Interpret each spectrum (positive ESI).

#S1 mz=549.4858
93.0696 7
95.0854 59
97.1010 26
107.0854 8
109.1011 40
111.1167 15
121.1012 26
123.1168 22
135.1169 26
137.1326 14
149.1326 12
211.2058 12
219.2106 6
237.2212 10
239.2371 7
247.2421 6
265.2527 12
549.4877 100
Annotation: Ion formula C35H65O4+; adduct and structure open. Retention time: 4179 s.
Assigned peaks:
  549.4877 = precursor
  265.2527 = C18H33O+
  247.2421 = C18H31+
  239.2371 = C16H31O+
  237.2212 = C16H29O+
  219.2106 = C16H27+
  211.2058 = C14H27O+
  149.1326 = C11H17+
  137.1326 = C10H17+
  135.1169 = C10H15+
  123.1168 = C9H15+
  121.1012 = C9H13+
  111.1167 = C8H15+
  109.1011 = C8H13+
  107.0854 = C8H11+
  97.1010 = C7H13+
  95.0854 = C7H11+
  93.0696 = C7H9+

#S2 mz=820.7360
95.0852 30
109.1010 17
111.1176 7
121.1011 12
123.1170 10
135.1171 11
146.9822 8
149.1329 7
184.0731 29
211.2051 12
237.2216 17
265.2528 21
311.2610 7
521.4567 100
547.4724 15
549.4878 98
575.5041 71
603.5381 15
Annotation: Level 3: TG 48:2 | C51H94O6 | [M+NH4]+. Retention time: 4176 s.
Assigned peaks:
  575.5041 = C37H67O4+
  549.4878 = C35H65O4+
  547.4724 = C35H63O4+
  521.4567 = C33H61O4+
  265.2528 = C18H33O+
  237.2216 = C16H29O+
  211.2051 = C14H27O+
  149.1329 = C11H17+
  135.1171 = C10H15+
  123.1170 = C9H15+
  121.1011 = C9H13+
  111.1176 = C8H15+
  109.1010 = C8H13+
  95.0852 = C7H11+

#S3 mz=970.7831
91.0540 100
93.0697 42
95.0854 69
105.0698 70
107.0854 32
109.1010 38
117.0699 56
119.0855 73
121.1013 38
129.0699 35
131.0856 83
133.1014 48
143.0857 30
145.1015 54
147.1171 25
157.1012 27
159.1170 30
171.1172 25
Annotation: Tentative composition C63H104NO6+. Retention time: 4170 s.
Assigned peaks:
  171.1172 = C13H15+
  159.1170 = C12H15+
  157.1012 = C12H13+
  147.1171 = C11H15+
  145.1015 = C11H13+
  143.0857 = C11H11+
  133.1014 = C10H13+
  131.0856 = C10H11+
  129.0699 = C10H9+
  121.1013 = C9H13+
  119.0855 = C9H11+
  117.0699 = C9H9+
  109.1010 = C8H13+
  107.0854 = C8H11+
  105.0698 = C8H9+
  95.0854 = C7H11+
  93.0697 = C7H9+
  91.0540 = C7H7+

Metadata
Species: Homo sapiens
Acquired on: LTQ Orbitrap Velos
Study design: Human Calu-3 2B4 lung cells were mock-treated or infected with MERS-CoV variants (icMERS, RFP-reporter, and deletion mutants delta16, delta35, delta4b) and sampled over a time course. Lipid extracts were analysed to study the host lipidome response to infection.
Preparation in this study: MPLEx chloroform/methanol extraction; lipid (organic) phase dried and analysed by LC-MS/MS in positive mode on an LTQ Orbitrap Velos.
Treatment: icMERS-CoV infection
Time: 3 hours
Material: Calu-3 2B4 cells
Method: lipidomics, positive mode
Dataset: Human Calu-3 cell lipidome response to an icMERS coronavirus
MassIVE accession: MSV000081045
